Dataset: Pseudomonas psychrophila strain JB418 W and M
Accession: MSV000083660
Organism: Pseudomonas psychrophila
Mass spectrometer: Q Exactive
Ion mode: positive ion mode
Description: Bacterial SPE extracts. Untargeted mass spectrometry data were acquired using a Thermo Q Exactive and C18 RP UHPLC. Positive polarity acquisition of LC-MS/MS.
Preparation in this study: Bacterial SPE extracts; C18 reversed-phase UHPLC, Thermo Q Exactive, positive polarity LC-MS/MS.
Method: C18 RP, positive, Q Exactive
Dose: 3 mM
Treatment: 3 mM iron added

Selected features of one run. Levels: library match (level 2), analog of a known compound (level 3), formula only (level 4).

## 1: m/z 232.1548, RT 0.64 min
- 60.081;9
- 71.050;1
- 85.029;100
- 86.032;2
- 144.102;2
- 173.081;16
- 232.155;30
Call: CAR 4:0, C11H22NO4, [M]+ (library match). Branching and the place of the chain on the backbone are not determined.
Peak formulas, by exact mass: m/z 232.155 C11H22NO4+ precursor | m/z 173.081 C8H13O4+ (loss of C3H9N) | m/z 144.102 C7H14NO2+ (loss of C4H8O2) | m/z 85.029 C4H5O2+ | m/z 71.050 C4H7O+ | m/z 60.081 C3H10N+

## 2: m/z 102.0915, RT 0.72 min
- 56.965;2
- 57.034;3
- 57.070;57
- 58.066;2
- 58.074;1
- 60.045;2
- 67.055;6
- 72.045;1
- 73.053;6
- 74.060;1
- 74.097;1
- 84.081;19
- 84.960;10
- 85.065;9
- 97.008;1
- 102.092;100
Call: The ion is C5H12NO+. Possibly formed in the source. (p = 1.00).
Peak formulas, by exact mass: m/z 102.092 C5H12NO+ precursor | m/z 85.065 C5H9O+ (loss of NH3) | m/z 84.081 C5H10N+ (loss of H2O) | m/z 67.055 C5H7+ (loss of H2O + NH3) | m/z 57.070 C4H9+ (loss of CH3NO) | m/z 57.034 C3H5O+ (loss of C2H7N)

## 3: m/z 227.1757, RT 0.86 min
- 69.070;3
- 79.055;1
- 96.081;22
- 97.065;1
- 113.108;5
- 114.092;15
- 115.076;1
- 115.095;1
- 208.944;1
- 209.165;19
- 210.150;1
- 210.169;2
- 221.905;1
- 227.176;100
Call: The ion is C12H23N2O2+. (p = 0.99).
Peak formulas, by exact mass: m/z 227.176 C12H23N2O2+ precursor | m/z 209.165 C12H21N2O+ (loss of H2O) | m/z 115.076 C6H11O2+ | m/z 114.092 C6H12NO+ | m/z 113.108 C6H13N2+ | m/z 97.065 C6H9O+ | m/z 96.081 C6H10N+ | m/z 79.055 C6H7+ | m/z 69.070 C5H9+

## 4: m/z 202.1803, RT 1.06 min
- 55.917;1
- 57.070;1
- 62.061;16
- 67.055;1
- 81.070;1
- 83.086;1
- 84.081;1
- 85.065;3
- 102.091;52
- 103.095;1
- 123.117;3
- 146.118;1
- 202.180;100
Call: [M+H]+, C11H23NO2, CC1(C)CC(O)CC(C)(C)N1CCO, 4-Hydroxy-1-(2-hydroxyethyl)-2,2,6,6-tetramethylpiperidine [level 2].
Peak formulas, by exact mass: m/z 202.180 C11H24NO2+ precursor | m/z 146.118 C7H16NO2+ (loss of C4H8) | m/z 123.117 C9H15+ (loss of C2H9NO2) | m/z 102.091 C5H12NO+ | m/z 85.065 C5H9O+ | m/z 84.081 C5H10N+ tetrahydropyridinium (piperidine type) | m/z 83.086 C6H11+ | m/z 81.070 C6H9+ | m/z 67.055 C5H7+ | m/z 62.061 C2H8NO+

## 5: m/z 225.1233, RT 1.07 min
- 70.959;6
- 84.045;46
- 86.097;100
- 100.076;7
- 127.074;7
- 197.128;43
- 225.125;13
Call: The ion is C11H17N2O3+. Likely class: Carboxylic acids and derivatives. (p = 1.00).
Peak formulas, by exact mass: m/z 225.125 C11H17N2O3+ precursor | m/z 197.128 C10H17N2O2+ (loss of CO) | m/z 100.076 C5H10NO+ | m/z 86.097 C5H12N+ | m/z 84.045 C4H6NO+
Structure candidates, most likely first: Pyroglutamylleucine, CC(C)CC(NC(=O)C1CCC(=O)N1)C(=O)O as [M+H-H2O]+, p=0.14 | CC(C)CC1NC(=O)C(CCC(=O)O)NC1=O as [M+H-H2O]+, p=0.13 | CC(C)CC1NC(=O)C2CC(=O)CN2C1=O as [M+H]+ (in silico), p=0.03 | none of these, p=0.70

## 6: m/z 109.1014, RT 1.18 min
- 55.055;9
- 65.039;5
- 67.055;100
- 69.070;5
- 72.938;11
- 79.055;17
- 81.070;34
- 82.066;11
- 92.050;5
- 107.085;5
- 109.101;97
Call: The ion is C8H13+. (p = 1.00).
Peak formulas, by exact mass: m/z 109.101 C8H13+ precursor | m/z 81.070 C6H9+ (loss of C2H4) | m/z 79.055 C6H7+ (loss of C2H6) | m/z 69.070 C5H9+ (loss of C3H4) | m/z 67.055 C5H7+ (loss of C3H6) | m/z 65.039 C5H5+ (loss of C3H8) | m/z 55.055 C4H7+ (loss of C4H6)

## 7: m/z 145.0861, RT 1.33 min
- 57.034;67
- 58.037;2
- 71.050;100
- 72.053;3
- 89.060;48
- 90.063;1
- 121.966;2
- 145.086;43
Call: The ion is C7H13O3+. (p = 1.00).
Peak formulas, by exact mass: m/z 145.086 C7H13O3+ precursor | m/z 89.060 C4H9O2+ (loss of C3H4O) | m/z 71.050 C4H7O+ (loss of C3H6O2) | m/z 57.034 C3H5O+ (loss of C4H8O2)
Structure candidates, most likely first: 1-butyrylglycerol, CCCC(=O)OCC(O)CO as [M+H-H2O]+, p=0.30 | [(2R)-oxiran-2-yl]methyl butanoate, CCCC(=O)OCC1CO1 as [M+H]+, p=0.05 | none of these, p=0.65

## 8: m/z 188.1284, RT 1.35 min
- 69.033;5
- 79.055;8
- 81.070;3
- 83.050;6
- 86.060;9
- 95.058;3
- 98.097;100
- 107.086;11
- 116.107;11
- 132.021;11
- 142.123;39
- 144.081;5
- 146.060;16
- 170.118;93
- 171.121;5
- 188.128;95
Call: The ion is C9H18NO3+. (p = 1.00).
Peak formulas, by exact mass: m/z 188.128 C9H18NO3+ precursor | m/z 170.118 C9H16NO2+ (loss of H2O) | m/z 142.123 C8H16NO+ (loss of CH2O2) | m/z 116.107 C6H14NO+ (loss of C3H4O2) | m/z 107.086 C8H11+ (loss of CH7NO3) | m/z 98.097 C6H12N+ (loss of C3H6O3) | m/z 86.060 C4H8NO+ | m/z 83.050 C5H7O+ | m/z 79.055 C6H7+ | m/z 69.033 C4H5O+

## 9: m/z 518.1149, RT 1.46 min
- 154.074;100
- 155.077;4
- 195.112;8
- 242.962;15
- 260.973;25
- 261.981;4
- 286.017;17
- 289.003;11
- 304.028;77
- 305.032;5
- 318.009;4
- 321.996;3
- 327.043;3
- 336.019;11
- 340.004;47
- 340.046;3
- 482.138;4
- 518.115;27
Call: Unknown.

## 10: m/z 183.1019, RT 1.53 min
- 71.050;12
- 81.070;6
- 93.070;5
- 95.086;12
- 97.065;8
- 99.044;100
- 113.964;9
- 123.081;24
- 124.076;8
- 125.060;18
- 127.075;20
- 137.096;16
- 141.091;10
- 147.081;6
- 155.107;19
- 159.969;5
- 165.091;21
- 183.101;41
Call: The ion is C10H15O3+. (p = 1.00).
Peak formulas, by exact mass: m/z 183.101 C10H15O3+ precursor | m/z 165.091 C10H13O2+ (loss of H2O) | m/z 155.107 C9H15O2+ (loss of CO) | m/z 147.081 C10H11O+ (loss of 2 H2O) | m/z 141.091 C8H13O2+ (loss of C2H2O) | m/z 137.096 C9H13O+ (loss of CH2O2) | m/z 127.075 C7H11O2+ (loss of C3H4O) | m/z 125.060 C7H9O2+ (loss of C3H6O) | m/z 123.081 C8H11O+ (loss of C2H4O2) | m/z 99.044 C5H7O2+ (loss of C5H8O) | m/z 97.065 C6H9O+ (loss of C4H6O2) | m/z 95.086 C7H11+ (loss of C3H4O3) | m/z 93.070 C7H9+ (loss of C3H6O3) | m/z 81.070 C6H9+ | m/z 71.050 C4H7O+

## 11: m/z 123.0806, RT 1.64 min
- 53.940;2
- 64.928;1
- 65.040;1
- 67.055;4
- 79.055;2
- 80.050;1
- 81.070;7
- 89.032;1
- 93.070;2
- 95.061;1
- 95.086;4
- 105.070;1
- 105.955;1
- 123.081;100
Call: The ion is C8H11O+. (p = 1.00).
Peak formulas, by exact mass: m/z 123.081 C8H11O+ precursor | m/z 105.070 C8H9+ (loss of H2O) | m/z 95.086 C7H11+ (loss of CO) | m/z 93.070 C7H9+ (loss of CH2O) | m/z 81.070 C6H9+ (loss of C2H2O) | m/z 79.055 C6H7+ (loss of C2H4O) | m/z 67.055 C5H7+ (loss of C3H4O)

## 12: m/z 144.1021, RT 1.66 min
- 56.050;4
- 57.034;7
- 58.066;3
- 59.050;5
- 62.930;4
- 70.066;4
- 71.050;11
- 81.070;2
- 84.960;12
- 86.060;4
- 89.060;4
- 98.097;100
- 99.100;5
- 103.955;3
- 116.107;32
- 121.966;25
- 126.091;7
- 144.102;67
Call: The ion is C7H14NO2+. (p = 1.00).
Peak formulas, by exact mass: m/z 144.102 C7H14NO2+ precursor | m/z 126.091 C7H12NO+ (loss of H2O) | m/z 116.107 C6H14NO+ (loss of CO) | m/z 98.097 C6H12N+ (loss of CH2O2) | m/z 71.050 C4H7O+ (loss of C3H7NO) | m/z 70.066 C4H8N+ (loss of C3H6O2) | m/z 59.050 C3H7O+ (loss of C4H7NO) | m/z 57.034 C3H5O+ (loss of C4H9NO)

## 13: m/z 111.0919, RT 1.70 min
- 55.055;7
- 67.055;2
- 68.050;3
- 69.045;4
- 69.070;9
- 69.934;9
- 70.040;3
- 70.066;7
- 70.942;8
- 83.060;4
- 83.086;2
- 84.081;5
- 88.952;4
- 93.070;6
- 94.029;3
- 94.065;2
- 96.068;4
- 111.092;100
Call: The ion is C6H11N2+. (p = 0.99).
Peak formulas, by exact mass: m/z 111.092 C6H11N2+ precursor | m/z 94.065 C6H8N+ (loss of NH3) | m/z 84.081 C5H10N+ (loss of HCN) | m/z 83.060 C4H7N2+ (loss of C2H4) | m/z 70.066 C4H8N+ (loss of C2H3N) | m/z 69.070 C5H9+ (loss of CH2N2) | m/z 69.045 C3H5N2+ (loss of C3H6) | m/z 68.050 C4H6N+ (loss of C2H5N) | m/z 67.055 C5H7+ (loss of CH4N2) | m/z 55.055 C4H7+ (loss of C2H4N2)

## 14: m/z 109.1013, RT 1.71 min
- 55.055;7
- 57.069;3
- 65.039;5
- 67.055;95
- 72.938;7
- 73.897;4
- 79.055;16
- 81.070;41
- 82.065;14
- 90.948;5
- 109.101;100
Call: The ion is C8H13+. (p = 1.00).
Peak formulas, by exact mass: m/z 109.101 C8H13+ precursor | m/z 81.070 C6H9+ (loss of C2H4) | m/z 79.055 C6H7+ (loss of C2H6) | m/z 67.055 C5H7+ (loss of C3H6) | m/z 65.039 C5H5+ (loss of C3H8) | m/z 55.055 C4H7+ (loss of C4H6)

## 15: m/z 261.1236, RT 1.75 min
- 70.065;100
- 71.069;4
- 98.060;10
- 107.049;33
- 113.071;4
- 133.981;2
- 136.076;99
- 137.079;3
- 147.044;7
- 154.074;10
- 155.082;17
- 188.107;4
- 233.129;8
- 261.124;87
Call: Putatively cyclo(tyrosyl-prolyl) (C14H16N2O3, [M+H]+): O=C1C(Cc2ccc(O)cc2)N=C(O)C2CCCN12.
Peak formulas, by exact mass: m/z 261.124 C14H17N2O3+ precursor | m/z 233.129 C13H17N2O2+ (loss of CO) | m/z 188.107 C12H14NO+ (loss of C2H3NO2) | m/z 155.082 C7H11N2O2+ (piece *C1N=C(O)C2CCCN2C1=O) | m/z 147.044 C9H7O2+ | m/z 136.076 C8H10NO+ tyrosine immonium | m/z 113.071 C5H9N2O+ | m/z 107.049 C7H7O+ hydroxybenzyl | m/z 98.060 C5H8NO+ | m/z 70.065 C4H8N+ pyrrolinium (proline/pyrrolidine immonium)

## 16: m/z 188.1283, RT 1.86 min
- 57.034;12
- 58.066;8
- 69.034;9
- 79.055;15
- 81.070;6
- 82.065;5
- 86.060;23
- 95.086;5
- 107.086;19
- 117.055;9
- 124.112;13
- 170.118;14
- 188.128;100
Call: The ion is C9H18NO3+. (p = 1.00).
Peak formulas, by exact mass: m/z 188.128 C9H18NO3+ precursor | m/z 170.118 C9H16NO2+ (loss of H2O) | m/z 124.112 C8H14N+ (loss of CH2O2 + H2O) | m/z 117.055 C5H9O3+ (loss of C4H9N) | m/z 107.086 C8H11+ (loss of CH7NO3) | m/z 95.086 C7H11+ (loss of C2H7NO3) | m/z 86.060 C4H8NO+ | m/z 82.065 C5H8N+ | m/z 81.070 C6H9+ | m/z 79.055 C6H7+ | m/z 69.034 C4H5O+ | m/z 58.066 C3H8N+ | m/z 57.034 C3H5O+

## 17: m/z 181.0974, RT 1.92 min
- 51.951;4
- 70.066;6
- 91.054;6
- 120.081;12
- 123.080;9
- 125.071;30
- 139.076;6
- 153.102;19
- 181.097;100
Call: The ion is C9H13N2O2+. Likely class: Carboxylic acids and derivatives. (p = 0.96).
Peak formulas, by exact mass: m/z 181.097 C9H13N2O2+ precursor | m/z 153.102 C8H13N2O+ (loss of CO) | m/z 139.076 C8H11O2+ (loss of CH2N2) | m/z 125.071 C6H9N2O+ (loss of C3H4O) | m/z 123.080 C8H11O+ (loss of CH2N2O) | m/z 120.081 C8H10N+ (loss of CH3NO2) | m/z 91.054 C7H7+ (loss of C2H6N2O2) | m/z 70.066 C4H8N+
Structure candidates, most likely first: CC=C1NC(=O)C2CCCN2C1=O as [M+H]+, p=0.30 | O=C1NC(CCO)C(=O)N2CCCC12 as [M+H-H2O]+, p=0.08 | none of these, p=0.62

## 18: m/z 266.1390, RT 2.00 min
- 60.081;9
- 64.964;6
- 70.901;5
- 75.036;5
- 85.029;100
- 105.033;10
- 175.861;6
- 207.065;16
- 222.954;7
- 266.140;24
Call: The ion is C14H20NO4+. (p = 1.00).
Peak formulas, by exact mass: m/z 266.140 C14H20NO4+ precursor | m/z 207.065 C11H11O4+ (loss of C3H9N) | m/z 105.033 C7H5O+ | m/z 85.029 C4H5O2+ | m/z 60.081 C3H10N+

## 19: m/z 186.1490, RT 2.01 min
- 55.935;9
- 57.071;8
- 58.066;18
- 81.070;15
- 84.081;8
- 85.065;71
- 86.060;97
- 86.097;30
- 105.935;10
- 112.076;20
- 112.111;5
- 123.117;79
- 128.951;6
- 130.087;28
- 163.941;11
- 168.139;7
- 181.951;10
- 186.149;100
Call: The ion is C10H20NO2+. (p = 1.00).
Peak formulas, by exact mass: m/z 186.149 C10H20NO2+ precursor | m/z 168.139 C10H18NO+ (loss of H2O) | m/z 130.087 C6H12NO2+ (loss of C4H8) | m/z 123.117 C9H15+ (loss of CH5NO2) | m/z 112.111 C7H14N+ (loss of C3H6O2) | m/z 112.076 C6H10NO+ (loss of C4H10O) | m/z 86.097 C5H12N+ | m/z 86.060 C4H8NO+ | m/z 85.065 C5H9O+ | m/z 84.081 C5H10N+ | m/z 81.070 C6H9+ | m/z 58.066 C3H8N+ | m/z 57.071 C4H9+

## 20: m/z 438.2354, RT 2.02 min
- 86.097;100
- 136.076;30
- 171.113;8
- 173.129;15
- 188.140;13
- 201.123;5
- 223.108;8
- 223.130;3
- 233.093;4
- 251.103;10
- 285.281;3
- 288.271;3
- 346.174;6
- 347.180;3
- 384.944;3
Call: Ion C20H32N5O6+, likely [M+H]+ of C20H31N5O6; structure open. Likely class: Polypeptides. (p = 1.00).
Peak formulas, by exact mass: m/z 251.103 C12H15N2O4+ | m/z 223.108 C11H15N2O3+ | m/z 201.123 C9H17N2O3+ | m/z 188.140 C8H18N3O2+ | m/z 173.129 C8H17N2O2+ | m/z 171.113 C8H15N2O2+ | m/z 136.076 C8H10NO+ | m/z 86.097 C5H12N+

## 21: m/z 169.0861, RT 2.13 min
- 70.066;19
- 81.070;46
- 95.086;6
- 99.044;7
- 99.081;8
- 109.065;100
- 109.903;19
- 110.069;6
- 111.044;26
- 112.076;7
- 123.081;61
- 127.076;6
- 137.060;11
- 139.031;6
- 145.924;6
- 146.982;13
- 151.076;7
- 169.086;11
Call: C9H13O3+ fits the precursor and fragments; [M+H]+ of C9H12O3. Structure not assigned.
Peak formulas, by exact mass: m/z 169.086 C9H13O3+ precursor | m/z 151.076 C9H11O2+ (loss of H2O) | m/z 137.060 C8H9O2+ (loss of CH4O) | m/z 127.076 C7H11O2+ (loss of C2H2O) | m/z 123.081 C8H11O+ (loss of CH2O2) | m/z 111.044 C6H7O2+ (loss of C3H6O) | m/z 109.065 C7H9O+ (loss of C2H4O2) | m/z 99.081 C6H11O+ (loss of C3H2O2) | m/z 99.044 C5H7O2+ (loss of C4H6O) | m/z 95.086 C7H11+ (loss of C2H2O3) | m/z 81.070 C6H9+ (loss of C3H4O3)

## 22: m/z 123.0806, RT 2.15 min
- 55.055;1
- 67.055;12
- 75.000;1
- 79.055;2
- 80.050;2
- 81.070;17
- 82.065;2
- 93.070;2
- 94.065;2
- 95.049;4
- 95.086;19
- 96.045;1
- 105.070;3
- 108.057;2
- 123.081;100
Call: The ion is C8H11O+. Likely class: Phenols. (p = 1.00).
Peak formulas, by exact mass: m/z 123.081 C8H11O+ precursor | m/z 108.057 C7H8O+• | m/z 105.070 C8H9+ (loss of H2O) | m/z 95.086 C7H11+ (loss of CO) | m/z 95.049 C6H7O+ (loss of C2H4) | m/z 93.070 C7H9+ (loss of CH2O) | m/z 81.070 C6H9+ (loss of C2H2O) | m/z 79.055 C6H7+ (loss of C2H4O) | m/z 67.055 C5H7+ (loss of C3H4O) | m/z 55.055 C4H7+ (loss of C4H4O)

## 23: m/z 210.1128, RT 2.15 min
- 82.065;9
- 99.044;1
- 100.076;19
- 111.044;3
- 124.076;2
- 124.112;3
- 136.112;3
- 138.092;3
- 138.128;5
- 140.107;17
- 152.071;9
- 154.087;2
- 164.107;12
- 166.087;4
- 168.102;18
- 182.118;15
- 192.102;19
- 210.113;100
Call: The ion is C11H16NO3+. (p = 0.99).
Peak formulas, by exact mass: m/z 210.113 C11H16NO3+ precursor | m/z 192.102 C11H14NO2+ (loss of H2O) | m/z 182.118 C10H16NO2+ (loss of CO) | m/z 168.102 C9H14NO2+ (loss of C2H2O) | m/z 166.087 C9H12NO2+ (loss of C2H4O) | m/z 164.107 C10H14NO+ (loss of CH2O2) | m/z 154.087 C8H12NO2+ (loss of C3H4O) | m/z 152.071 C8H10NO2+ (loss of C3H6O) | m/z 140.107 C8H14NO+ (loss of C3H2O2) | m/z 138.128 C9H16N+ (loss of C2O3) | m/z 138.092 C8H12NO+ (loss of C3H4O2) | m/z 136.112 C9H14N+ (loss of C2H2O3) | m/z 124.112 C8H14N+ (loss of C3H2O3) | m/z 124.076 C7H10NO+ (loss of C4H6O2) | m/z 111.044 C6H7O2+ (loss of C5H9NO) | m/z 100.076 C5H10NO+ | m/z 99.044 C5H7O2+ | m/z 82.065 C5H8N+

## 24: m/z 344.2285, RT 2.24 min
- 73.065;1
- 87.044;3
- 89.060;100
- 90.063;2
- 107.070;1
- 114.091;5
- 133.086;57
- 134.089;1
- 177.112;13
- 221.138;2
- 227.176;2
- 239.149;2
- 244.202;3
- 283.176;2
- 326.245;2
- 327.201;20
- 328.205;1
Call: heptaethylene glycol, OCCOCCOCCOCCOCCOCCOCCO; C14H30O8, [M+NH4]+. No standard was run. Likely class: Organooxygen compounds. (p = 0.96).
Peak formulas, by exact mass: m/z 327.201 C14H31O8+ (loss of NH3) | m/z 177.112 C8H17O4+ (piece *CCOCCOCCOCCO) | m/z 133.086 C6H13O3+ (piece *CCOCCOCCO) | m/z 89.060 C4H9O2+ (piece *CCOCCO)
Structure candidates for C14H30O8 [M+NH4]+, most likely first: heptaethylene glycol, OCCOCCOCCOCCOCCOCCOCCO, p=0.96 | none of these, p=0.04

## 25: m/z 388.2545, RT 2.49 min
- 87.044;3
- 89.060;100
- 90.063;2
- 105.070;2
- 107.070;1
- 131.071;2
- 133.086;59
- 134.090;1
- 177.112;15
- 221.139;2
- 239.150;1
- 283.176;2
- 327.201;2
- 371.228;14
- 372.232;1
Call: Octaethylene glycol, OCCOCCOCCOCCOCCOCCOCCOCCO; C16H34O9, [M+NH4]+. No standard was run. Likely class: Organooxygen compounds. (p = 0.90).
Peak formulas, by exact mass: m/z 371.228 C16H35O9+ (loss of NH3) | m/z 177.112 C8H17O4+ (piece *CCOCCOCCOCCO) | m/z 133.086 C6H13O3+ (piece *CCOCCOCCO) | m/z 89.060 C4H9O2+ (piece *CCOCCO)
Structure candidates for C16H34O9 [M+NH4]+, most likely first: Octaethylene glycol, OCCOCCOCCOCCOCCOCCOCCOCCO, p=0.90 | none of these, p=0.10

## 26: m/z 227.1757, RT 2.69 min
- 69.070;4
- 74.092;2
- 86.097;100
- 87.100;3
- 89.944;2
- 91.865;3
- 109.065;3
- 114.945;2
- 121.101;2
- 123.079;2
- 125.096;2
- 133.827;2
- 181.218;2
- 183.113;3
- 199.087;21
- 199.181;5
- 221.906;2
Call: The ion is C12H23N2O2+. Likely class: Carboxylic acids and derivatives. (p = 0.99).
Peak formulas, by exact mass: m/z 199.181 C11H23N2O+ (loss of CO) | m/z 86.097 C5H12N+ | m/z 69.070 C5H9+

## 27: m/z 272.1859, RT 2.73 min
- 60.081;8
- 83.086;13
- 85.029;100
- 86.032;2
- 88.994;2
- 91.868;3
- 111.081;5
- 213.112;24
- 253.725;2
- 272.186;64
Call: Lipid: CAR 7:1 (C14H25NO4, [M+H]+).
Peak formulas, by exact mass: m/z 272.186 C14H26NO4+ precursor | m/z 213.112 C11H17O4+ (loss of C3H9N) | m/z 111.081 C7H11O+ | m/z 85.029 C4H5O2+ | m/z 83.086 C6H11+ | m/z 60.081 C3H10N+

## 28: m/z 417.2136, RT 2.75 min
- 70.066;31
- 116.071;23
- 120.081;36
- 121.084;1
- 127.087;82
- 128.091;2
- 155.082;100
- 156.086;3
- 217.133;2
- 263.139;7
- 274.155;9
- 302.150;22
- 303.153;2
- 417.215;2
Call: Ion C21H29N4O5+, likely [M+H]+ of C21H28N4O5; structure open. Likely class: Polypeptides. (p = 1.00).
Peak formulas, by exact mass: m/z 417.215 C21H29N4O5+ precursor | m/z 302.150 C16H20N3O3+ | m/z 274.155 C15H20N3O2+ | m/z 263.139 C14H19N2O3+ | m/z 155.082 C7H11N2O2+ | m/z 127.087 C6H11N2O+ | m/z 120.081 C8H10N+ | m/z 116.071 C5H10NO2+ | m/z 70.066 C4H8N+
Structure candidates for C21H28N4O5 [M+H]+, most likely first: NCC(=O)N1CCCC1C(=O)NC(Cc1ccccc1)C(=O)N1CCCC1C(=O)O (in silico), p=0.21 | none of these, p=0.79

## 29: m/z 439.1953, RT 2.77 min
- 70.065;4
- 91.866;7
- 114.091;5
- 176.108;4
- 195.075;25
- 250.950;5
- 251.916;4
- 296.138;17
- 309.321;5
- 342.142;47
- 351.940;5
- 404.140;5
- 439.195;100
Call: Ion C21H28N4NaO5+, likely [M+Na]+ of C21H28N4O5; structure open. (p = 0.93).
Peak formulas, by exact mass: m/z 439.195 C21H28N4NaO5+ precursor | m/z 342.142 C16H21N3NaO4+ (loss of C5H7NO) | m/z 296.138 C15H19N3NaO2+ | m/z 195.075 C7H12N2NaO3+ | m/z 114.091 C6H12NO+ | m/z 70.065 C4H8N+
Structure candidates for C21H28N4O5 [M+Na]+, most likely first: NCC(=O)N1CCCC1C(=O)NC(Cc1ccccc1)C(=O)N1CCCC1C(=O)O (in silico), p=0.16 | none of these, p=0.84
